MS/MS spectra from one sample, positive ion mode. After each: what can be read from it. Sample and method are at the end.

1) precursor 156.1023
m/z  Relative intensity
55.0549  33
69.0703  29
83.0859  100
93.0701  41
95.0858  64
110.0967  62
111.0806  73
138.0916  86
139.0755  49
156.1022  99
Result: Ion C8H14NO2+, likely [M+H]+ of C8H13NO2; structure open. (p = 0.74). RT = 79 s.
Candidates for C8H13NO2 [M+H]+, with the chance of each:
- Bemegride, CCC1(C)CC(=O)NC(=O)C1, p=0.10
- azonane-2,9-dione, O=C1CCCCCCC(=O)N1, p=0.03
- not listed, p=0.87
Peak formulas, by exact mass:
- 156.1022: C8H14NO2+ (precursor)
- 139.0755: C8H11O2+ loss of NH3
- 138.0916: C8H12NO+ loss of H2O
- 111.0806: C7H11O+ loss of CH3NO
- 110.0967: C7H12N+ loss of CH2O2
- 95.0858: C7H11+ loss of CH3NO2
- 93.0701: C7H9+ loss of CH5NO2
- 83.0859: C6H11+ loss of C2H3NO2
- 69.0703: C5H9+ loss of C3H5NO2
- 55.0549: C4H7+

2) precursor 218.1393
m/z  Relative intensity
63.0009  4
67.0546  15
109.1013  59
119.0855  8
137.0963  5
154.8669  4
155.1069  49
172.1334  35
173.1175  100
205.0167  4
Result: The ion is C10H20NO4+. (p = 1.00). RT = 110 s.
Peak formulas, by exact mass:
- 173.1175: C9H17O3+ loss of CH3NO
- 172.1334: C9H18NO2+ loss of CH2O2
- 155.1069: C9H15O2+ loss of CH5NO2
- 137.0963: C9H13O+ loss of CH7NO3
- 119.0855: C9H11+ loss of CH9NO4
- 109.1013: C8H13+
- 67.0546: C5H7+

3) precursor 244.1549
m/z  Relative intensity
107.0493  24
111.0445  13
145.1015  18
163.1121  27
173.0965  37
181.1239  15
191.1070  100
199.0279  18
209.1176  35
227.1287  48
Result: The ion is C12H22NO4+. (p = 1.00). RT = 112 s.
Peak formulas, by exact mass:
- 227.1287: C12H19O4+ loss of NH3
- 209.1176: C12H17O3+ loss of H2O + NH3
- 191.1070: C12H15O2+ loss of 2 H2O + NH3
- 173.0965: C12H13O+ loss of H9NO3
- 163.1121: C11H15O+ loss of CH7NO3
- 145.1015: C11H13+ loss of CH9NO4
- 111.0445: C6H7O2+
- 107.0493: C7H7O+

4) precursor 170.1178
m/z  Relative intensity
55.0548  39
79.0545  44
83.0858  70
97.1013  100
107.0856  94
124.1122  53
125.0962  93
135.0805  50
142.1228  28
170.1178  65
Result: The ion is C9H16NO2+. (p = 1.00). RT = 113 s.
Peak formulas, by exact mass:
- 170.1178: C9H16NO2+ (precursor)
- 142.1228: C8H16NO+ loss of CO
- 135.0805: C9H11O+ loss of H2O + NH3
- 125.0962: C8H13O+ loss of CH3NO
- 124.1122: C8H14N+ loss of CH2O2
- 107.0856: C8H11+ loss of CH5NO2
- 97.1013: C7H13+ loss of C2H3NO2
- 83.0858: C6H11+ loss of C3H5NO2
- 79.0545: C6H7+ loss of C3H9NO2
- 55.0548: C4H7+

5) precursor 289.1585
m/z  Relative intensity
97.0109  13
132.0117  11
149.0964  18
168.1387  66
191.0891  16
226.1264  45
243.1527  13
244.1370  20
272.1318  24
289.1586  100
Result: Formula only (level 4): C13H24N2O3S, [M+H]+. RT = 114 s.
Peak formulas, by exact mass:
- 289.1586: C13H25N2O3S+ (precursor)
- 272.1318: C13H22NO3S+ loss of NH3
- 244.1370: C12H22NO2S+ loss of CH3NO
- 243.1527: C12H23N2OS+ loss of CH2O2
- 226.1264: C12H20NOS+ loss of CH5NO2
- 191.0891: C12H15S+ loss of CH10N2O3
- 168.1387: C10H18NO+
- 149.0964: C10H13O+
- 132.0117: C4H6NO2S+
- 97.0109: C5H5S+

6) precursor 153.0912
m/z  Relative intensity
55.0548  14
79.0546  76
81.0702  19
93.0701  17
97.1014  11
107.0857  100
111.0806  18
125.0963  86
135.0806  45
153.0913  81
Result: The ion is C9H13O2+. Possibly formed in the source. (p = 1.00). RT = 114 s.
Peak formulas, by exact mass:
- 153.0913: C9H13O2+ (precursor)
- 135.0806: C9H11O+ loss of H2O
- 125.0963: C8H13O+ loss of CO
- 111.0806: C7H11O+ loss of C2H2O
- 107.0857: C8H11+ loss of CH2O2
- 97.1014: C7H13+ loss of C2O2
- 93.0701: C7H9+ loss of C2H4O2
- 81.0702: C6H9+ loss of C3H4O2
- 79.0546: C6H7+ loss of C3H6O2
- 55.0548: C4H7+ loss of C5H6O2

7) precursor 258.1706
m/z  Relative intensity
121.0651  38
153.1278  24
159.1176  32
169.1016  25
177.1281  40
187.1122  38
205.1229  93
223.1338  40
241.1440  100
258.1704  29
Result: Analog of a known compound (NC(CCCCCC(=O)O)CCCCC(=O)O); mass difference +12.0000, +C. (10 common, 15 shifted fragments) So [M+H]+ of C13H23NO4. The scaffold is a hypothesis. RT = 117 s.
Peak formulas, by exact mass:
- 258.1704: C13H24NO4+ (precursor)
- 241.1440: C13H21O4+ loss of NH3
- 223.1338: C13H19O3+ loss of H2O + NH3
- 205.1229: C13H17O2+ loss of 2 H2O + NH3
- 187.1122: C13H15O+ loss of H9NO3
- 177.1281: C12H17O+ loss of CH7NO3
- 169.1016: C13H13+ loss of H11NO4
- 159.1176: C12H15+ loss of CH9NO4
- 121.0651: C8H9O+

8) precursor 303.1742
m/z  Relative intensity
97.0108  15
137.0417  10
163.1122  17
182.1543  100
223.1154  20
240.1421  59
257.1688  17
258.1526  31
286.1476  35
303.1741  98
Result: Best ion formula, uncertain: C14H27N2O3S+. (p = 0.77). RT = 118 s.
Peak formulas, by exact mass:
- 303.1741: C14H27N2O3S+ (precursor)
- 286.1476: C14H24NO3S+ loss of NH3
- 258.1526: C13H24NO2S+ loss of CH3NO
- 257.1688: C13H25N2OS+ loss of CH2O2
- 240.1421: C13H22NOS+ loss of CH5NO2
- 223.1154: C13H19OS+ loss of CH8N2O2
- 182.1543: C11H20NO+
- 163.1122: C11H15O+
- 137.0417: C8H9S+
- 97.0108: C5H5S+

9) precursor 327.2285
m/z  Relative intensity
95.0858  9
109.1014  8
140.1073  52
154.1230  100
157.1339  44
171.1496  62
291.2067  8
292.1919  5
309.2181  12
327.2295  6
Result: The ion is C17H31N2O4+. (p = 0.99). RT = 121 s.
Peak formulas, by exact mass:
- 327.2295: C17H31N2O4+ (precursor)
- 309.2181: C17H29N2O3+ loss of H2O
- 292.1919: C17H26NO3+ loss of H2O + NH3
- 291.2067: C17H27N2O2+ loss of 2 H2O
- 171.1496: C9H19N2O+
- 157.1339: C8H17N2O+
- 154.1230: C9H16NO+
- 140.1073: C8H14NO+
- 109.1014: C8H13+
- 95.0858: C7H11+

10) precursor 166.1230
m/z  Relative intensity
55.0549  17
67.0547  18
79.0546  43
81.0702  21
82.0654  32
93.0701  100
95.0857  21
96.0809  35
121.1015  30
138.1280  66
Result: The ion is C10H16NO+. (p = 0.99). RT = 122 s.
Peak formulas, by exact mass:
- 138.1280: C9H16N+ loss of CO
- 121.1015: C9H13+ loss of CH3NO
- 96.0809: C6H10N+ loss of C4H6O
- 95.0857: C7H11+ loss of C3H5NO
- 93.0701: C7H9+ loss of C3H7NO
- 82.0654: C5H8N+ loss of C5H8O
- 81.0702: C6H9+ loss of C4H7NO
- 79.0546: C6H7+ loss of C4H9NO
- 67.0547: C5H7+ loss of C5H9NO
- 55.0549: C4H7+

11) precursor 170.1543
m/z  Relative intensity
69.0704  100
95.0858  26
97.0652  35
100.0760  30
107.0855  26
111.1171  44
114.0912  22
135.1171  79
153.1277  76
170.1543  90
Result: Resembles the [M+H-H2O]+ spectrum of 10-Hydroxydecanoic acid (O=C(O)CCCCCCCCCO, m/z 171.1380); the precursor differs by +HN -O. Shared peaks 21, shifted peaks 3. That gives C10H20NO+. Reads as O replaced by NH (such as acid to amide). RT = 124 s.
Peak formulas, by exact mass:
- 170.1543: C10H20NO+ (precursor)
- 153.1277: C10H17O+ loss of NH3
- 135.1171: C10H15+ loss of H2O + NH3
- 114.0912: C6H12NO+ loss of C4H8
- 111.1171: C8H15+ loss of C2H5NO
- 107.0855: C8H11+ loss of C2H9NO
- 100.0760: C5H10NO+ loss of C5H10
- 97.0652: C6H9O+ loss of C4H11N
- 95.0858: C7H11+ loss of C3H9NO
- 69.0704: C5H9+

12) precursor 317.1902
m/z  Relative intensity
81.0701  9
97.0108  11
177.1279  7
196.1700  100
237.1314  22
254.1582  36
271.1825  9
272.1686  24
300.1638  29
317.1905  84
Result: Ion C15H29N2O3S+, likely [M+H]+ of C15H28N2O3S; structure open. Class: Carboxylic acids and derivatives. (p = 0.76). RT = 127 s.
Peak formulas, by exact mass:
- 317.1905: C15H29N2O3S+ (precursor)
- 300.1638: C15H26NO3S+ loss of NH3
- 272.1686: C14H26NO2S+ loss of CH3NO
- 254.1582: C14H24NOS+ loss of CH5NO2
- 237.1314: C14H21OS+ loss of CH8N2O2
- 196.1700: C12H22NO+
- 177.1279: C12H17O+
- 97.0108: C5H5S+
- 81.0701: C6H9+

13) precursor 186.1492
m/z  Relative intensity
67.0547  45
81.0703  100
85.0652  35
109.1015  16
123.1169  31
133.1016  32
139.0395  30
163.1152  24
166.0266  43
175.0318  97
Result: The ion is C10H20NO2+. (p = 1.00). RT = 128 s.
Peak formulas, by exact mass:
- 133.1016: C10H13+ loss of 2 H2O + NH3
- 123.1169: C9H15+ loss of CH5NO2
- 109.1015: C8H13+ loss of C2H7NO2
- 85.0652: C5H9O+
- 81.0703: C6H9+
- 67.0547: C5H7+

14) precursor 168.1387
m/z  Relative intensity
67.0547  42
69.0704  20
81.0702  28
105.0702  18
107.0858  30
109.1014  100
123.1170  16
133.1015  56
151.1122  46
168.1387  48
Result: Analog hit: 3-hydroxy-4-decenoic acid | CCCCCC=CC(O)CC(=O)O | [M+H-H2O]+ | delta -0.9840 | +HN -O. (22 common, 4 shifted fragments) Ion formula C10H18NO+. Reads as O replaced by NH (such as acid to amide). RT = 129 s.
Peak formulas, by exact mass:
- 168.1387: C10H18NO+ (precursor)
- 151.1122: C10H15O+ loss of NH3
- 133.1015: C10H13+ loss of H2O + NH3
- 123.1170: C9H15+ loss of CH3NO
- 109.1014: C8H13+ loss of C2H5NO
- 107.0858: C8H11+ loss of C2H7NO
- 105.0702: C8H9+ loss of C2H9NO
- 81.0702: C6H9+ loss of C4H9NO
- 69.0704: C5H9+ loss of C5H9NO
- 67.0547: C5H7+

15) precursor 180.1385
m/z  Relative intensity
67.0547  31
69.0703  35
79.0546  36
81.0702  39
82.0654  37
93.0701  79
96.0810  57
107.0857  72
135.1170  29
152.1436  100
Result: The ion is C11H18NO+. (p = 1.00). RT = 134 s.
Peak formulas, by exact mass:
- 152.1436: C10H18N+ loss of CO
- 135.1170: C10H15+ loss of CH3NO
- 107.0857: C8H11+ loss of C3H7NO
- 96.0810: C6H10N+ loss of C5H8O
- 93.0701: C7H9+ loss of C4H9NO
- 82.0654: C5H8N+ loss of C6H10O
- 81.0702: C6H9+ loss of C5H9NO
- 79.0546: C6H7+
- 69.0703: C5H9+
- 67.0547: C5H7+

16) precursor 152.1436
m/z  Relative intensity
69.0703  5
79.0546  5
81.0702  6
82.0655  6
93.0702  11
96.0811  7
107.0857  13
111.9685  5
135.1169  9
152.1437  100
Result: The ion is C10H18N+. (p = 1.00) Possibly an in-source product of scan 15. RT = 135 s.
Peak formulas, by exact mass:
- 152.1437: C10H18N+ (precursor)
- 135.1169: C10H15+ loss of NH3
- 107.0857: C8H11+ loss of C2H7N
- 96.0811: C6H10N+ loss of C4H8
- 93.0702: C7H9+ loss of C3H9N
- 82.0655: C5H8N+ loss of C5H10
- 81.0702: C6H9+ loss of C4H9N
- 79.0546: C6H7+ loss of C4H11N
- 69.0703: C5H9+ loss of C5H9N

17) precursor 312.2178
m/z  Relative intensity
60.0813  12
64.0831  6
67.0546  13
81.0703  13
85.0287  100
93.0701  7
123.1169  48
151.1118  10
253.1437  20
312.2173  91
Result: acylcarnitine; CAR 10:2; C17H29NO4; [M+H]+. RT = 138 s.
Peak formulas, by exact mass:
- 312.2173: C17H30NO4+ (precursor)
- 253.1437: C14H21O4+ loss of C3H9N
- 151.1118: C10H15O+
- 123.1169: C9H15+
- 93.0701: C7H9+
- 85.0287: C4H5O2+
- 81.0703: C6H9+
- 67.0546: C5H7+
- 60.0813: C3H10N+

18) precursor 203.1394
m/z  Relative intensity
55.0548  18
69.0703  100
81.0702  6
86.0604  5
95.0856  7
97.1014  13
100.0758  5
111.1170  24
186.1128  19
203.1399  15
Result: The ion is C9H19N2O3+. (p = 0.93). RT = 141 s.
Peak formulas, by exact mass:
- 203.1399: C9H19N2O3+ (precursor)
- 186.1128: C9H16NO3+ loss of NH3
- 111.1170: C8H15+ loss of CH4N2O3
- 100.0758: C5H10NO+
- 97.1014: C7H13+
- 95.0856: C7H11+
- 86.0604: C4H8NO+
- 81.0702: C6H9+
- 69.0703: C5H9+
- 55.0548: C4H7+

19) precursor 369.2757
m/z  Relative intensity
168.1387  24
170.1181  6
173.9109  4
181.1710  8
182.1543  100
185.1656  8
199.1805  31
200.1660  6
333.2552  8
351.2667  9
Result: Ion C20H37N2O4+, likely [M+H]+ of C20H36N2O4; structure open. (p = 0.84). RT = 149 s.
Peak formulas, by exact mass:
- 333.2552: C20H33N2O2+ loss of 2 H2O
- 200.1660: C11H22NO2+
- 199.1805: C11H23N2O+
- 185.1656: C10H21N2O+
- 182.1543: C11H20NO+
- 181.1710: C11H21N2+
- 170.1181: C9H16NO2+
- 168.1387: C10H18NO+

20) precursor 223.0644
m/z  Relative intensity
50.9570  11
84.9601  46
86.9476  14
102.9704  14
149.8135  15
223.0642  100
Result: Unknown. RT = 200 s

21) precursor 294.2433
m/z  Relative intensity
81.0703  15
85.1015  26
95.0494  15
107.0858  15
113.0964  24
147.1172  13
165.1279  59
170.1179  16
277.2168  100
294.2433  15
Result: The ion is C18H32NO2+. (p = 0.98). RT = 224 s.
Peak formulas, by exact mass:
- 294.2433: C18H32NO2+ (precursor)
- 277.2168: C18H29O2+ loss of NH3
- 170.1179: C9H16NO2+
- 165.1279: C11H17O+
- 147.1172: C11H15+
- 113.0964: C7H13O+
- 107.0858: C8H11+
- 95.0494: C6H7O+
- 85.1015: C6H13+
- 81.0703: C6H9+

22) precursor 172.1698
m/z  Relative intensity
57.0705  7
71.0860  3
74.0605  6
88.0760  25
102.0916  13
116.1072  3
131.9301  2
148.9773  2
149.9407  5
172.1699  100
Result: Ion C10H22NO+, likely [M+H]+ of C10H21NO; structure open. (p = 0.99). RT = 226 s.
Candidates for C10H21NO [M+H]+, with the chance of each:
- Decanamide, CCCCCCCCCC(N)=O, p=0.49
- not listed, p=0.51
Peak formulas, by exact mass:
- 172.1699: C10H22NO+ (precursor)
- 116.1072: C6H14NO+ loss of C4H8
- 102.0916: C5H12NO+ loss of C5H10
- 88.0760: C4H10NO+ loss of C6H12
- 74.0605: C3H8NO+ loss of C7H14
- 71.0860: C5H11+
- 57.0705: C4H9+

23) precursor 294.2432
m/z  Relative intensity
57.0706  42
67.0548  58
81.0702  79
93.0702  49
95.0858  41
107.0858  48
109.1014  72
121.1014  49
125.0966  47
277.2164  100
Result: The ion is C18H32NO2+. (p = 1.00). RT = 293 s.
Peak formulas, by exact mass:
- 277.2164: C18H29O2+ loss of NH3
- 125.0966: C8H13O+
- 121.1014: C9H13+
- 109.1014: C8H13+
- 107.0858: C8H11+
- 95.0858: C7H11+
- 93.0702: C7H9+
- 81.0702: C6H9+
- 67.0548: C5H7+
- 57.0706: C4H9+

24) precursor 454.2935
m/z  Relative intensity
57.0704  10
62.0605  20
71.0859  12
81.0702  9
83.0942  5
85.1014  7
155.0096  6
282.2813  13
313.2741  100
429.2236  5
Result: Fragments are those of a lysophosphatidylethanolamine. Mass fits LPE 16:0, C21H44NO7P, as [M+H]+. RT = 313 s.
Peak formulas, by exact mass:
- 313.2741: C19H37O3+
- 85.1014: C6H13+
- 81.0702: C6H9+
- 71.0859: C5H11+
- 62.0605: C2H8NO+
- 57.0704: C4H9+

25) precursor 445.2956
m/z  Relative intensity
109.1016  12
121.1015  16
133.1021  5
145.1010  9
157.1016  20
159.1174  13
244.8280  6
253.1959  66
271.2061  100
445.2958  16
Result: The ion is C27H41O5+. (p = 1.00). RT = 332 s.
Peak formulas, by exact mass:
- 445.2958: C27H41O5+ (precursor)
- 271.2061: C19H27O+
- 253.1959: C19H25+
- 159.1174: C12H15+
- 157.1016: C12H13+
- 145.1010: C11H13+
- 133.1021: C10H13+
- 121.1015: C9H13+
- 109.1016: C8H13+

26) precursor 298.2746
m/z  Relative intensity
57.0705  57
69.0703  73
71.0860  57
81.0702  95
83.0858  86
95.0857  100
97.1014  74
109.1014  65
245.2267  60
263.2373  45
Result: The ion is C18H36NO2+. (p = 1.00). RT = 345 s.
Peak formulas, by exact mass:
- 263.2373: C18H31O+ loss of H2O + NH3
- 245.2267: C18H29+ loss of 2 H2O + NH3
- 109.1014: C8H13+
- 97.1014: C7H13+
- 95.0857: C7H11+
- 83.0858: C6H11+
- 81.0702: C6H9+
- 71.0860: C5H11+
- 69.0703: C5H9+
- 57.0705: C4H9+

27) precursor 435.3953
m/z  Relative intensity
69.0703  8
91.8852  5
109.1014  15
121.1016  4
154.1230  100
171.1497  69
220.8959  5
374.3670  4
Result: The ion is C27H51N2O2+. (p = 1.00). RT = 373 s.
Peak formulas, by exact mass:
- 171.1497: C9H19N2O+
- 154.1230: C9H16NO+
- 121.1016: C9H13+
- 109.1014: C8H13+
- 69.0703: C5H9+

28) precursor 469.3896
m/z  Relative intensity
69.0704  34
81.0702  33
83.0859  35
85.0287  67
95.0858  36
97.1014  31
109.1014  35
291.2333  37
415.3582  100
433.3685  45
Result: Best ion formula, uncertain: C28H53O5+. This ion alone may not settle the call. (p = 0.86). RT = 386 s.
Peak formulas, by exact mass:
- 433.3685: C28H49O3+ loss of 2 H2O
- 415.3582: C28H47O2+ loss of 3 H2O
- 109.1014: C8H13+
- 97.1014: C7H13+
- 95.0858: C7H11+
- 85.0287: C4H5O2+
- 83.0859: C6H11+
- 81.0702: C6H9+
- 69.0704: C5H9+

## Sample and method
Species: Homo sapiens
Acquired on: Q Exactive
Study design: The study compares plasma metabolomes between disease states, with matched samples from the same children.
This injection: extract: methanol-water 4:1; clinical group: other illness (unspecified); method: C18 reverse phase, positive mode, Q Exactive; material: blood plasma
Title: Kawasaki Disease - Blood Plasma - Untargeted LC-MS
Keywords: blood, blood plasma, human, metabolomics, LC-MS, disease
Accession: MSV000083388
